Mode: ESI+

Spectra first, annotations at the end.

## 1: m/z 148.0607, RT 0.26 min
84.045 999 C4H6NO+ (loss of CH2O2 + H2O)
84.081 426
102.055 342 C4H8NO2+ (loss of CH2O2)
130.050 300 C5H8NO3+ (loss of H2O)
130.087 179
148.061 65 C5H10NO4+ (precursor)
56.050 60 C3H6N+ (loss of C2H4O4)
108.017 54
85.048 50
104.053 44
## 2: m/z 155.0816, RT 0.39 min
137.071 999 C7H9N2O+ (loss of H2O)
155.082 738 C7H11N2O2+ (precursor)
79.021 531
107.060 181 C6H7N2+ (loss of CH4O2)
108.068 152 C6H8N2+•
109.076 143 C6H9N2+ (loss of CH2O2)
110.060 136 C6H8NO+ (loss of CH3NO)
95.060 118 C5H7N2+ (loss of C2H4O2)
125.071 91 C6H9N2O+ (loss of CH2O)
138.075 83
## 3: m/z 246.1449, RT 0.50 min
166.086 999 C9H12NO2+ (loss of CH8N2O2)
212.092 908
141.103 793 C7H13N2O+
86.097 700 C5H12N+
87.055 534 C3H7N2O+
187.108 507 C8H15N2O3+ (loss of C2H5NO)
229.118 395 C10H17N2O4+ (loss of NH3)
200.140 303 C9H18N3O2+ (loss of CH2O2)
143.118 291 C7H15N2O+
69.070 260 C5H9+
## 4: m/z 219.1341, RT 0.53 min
60.045 999 C2H6NO+
132.102 881 C6H14NO2+ (loss of C3H5NO2)
86.097 748 C5H12N+
173.129 670 C8H17N2O2+ (loss of CH2O2)
219.134 195 C9H19N2O4+ (precursor)
201.124 88 C9H17N2O3+ (loss of H2O)
87.055 82 C3H7N2O+
74.060 74 C3H8NO+
133.106 68
174.132 64
## 5: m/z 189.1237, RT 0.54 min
86.096 999 C5H12N+
143.118 772 C7H15N2O+ (loss of CH2O2)
132.102 507 C6H14NO2+ (loss of C2H3NO)
75.056 240 C2H7N2O+
144.121 63
87.100 59
69.070 43 C5H9+
72.081 37
189.124 37 C8H17N2O3+ (precursor)
133.105 32

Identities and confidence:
1 (148.0607): Level 3: C5H9NO4 | [M+H]+ | glutamic acid or isomer | NC(CCC(=O)O)C(=O)O
2 (155.0816): Likely formula C7H10N2O2 ([M+H]+, ion C7H11N2O2+).
3 (246.1449): Likely formula C10H19N3O4 ([M+H]+, ion C10H20N3O4+).
Structure candidates for C10H19N3O4 [M+H]+, most likely first: Asparaginyl-Isoleucine, CCC(C)C(NC(=O)C(N)CC(N)=O)C(=O)O: 18%; Asn-Leu, CC(C)CC(NC(=O)C(N)CC(N)=O)C(=O)O: 4%; other: 78%
4 (219.1341): [M+H]+, C9H18N2O4, CC(C)CC(NC(=O)C(N)CO)C(=O)O, Serylleucine [level 2] The spectrum does not separate it from Ser-Ile (CCC(C)C(NC(=O)C(N)CO)C(=O)O).
5 (189.1237): Likely formula C8H16N2O3 ([M+H]+, ion C8H17N2O3+). Likely class: Carboxylic acids and derivatives.
Structure candidates for C8H16N2O3 [M+H]+, most likely first: Gly-Ile, CCC(C)C(NC(=O)CN)C(=O)O: 15%; Gly-Leu, CC(C)CC(NC(=O)CN)C(=O)O: 12%; other: 73%
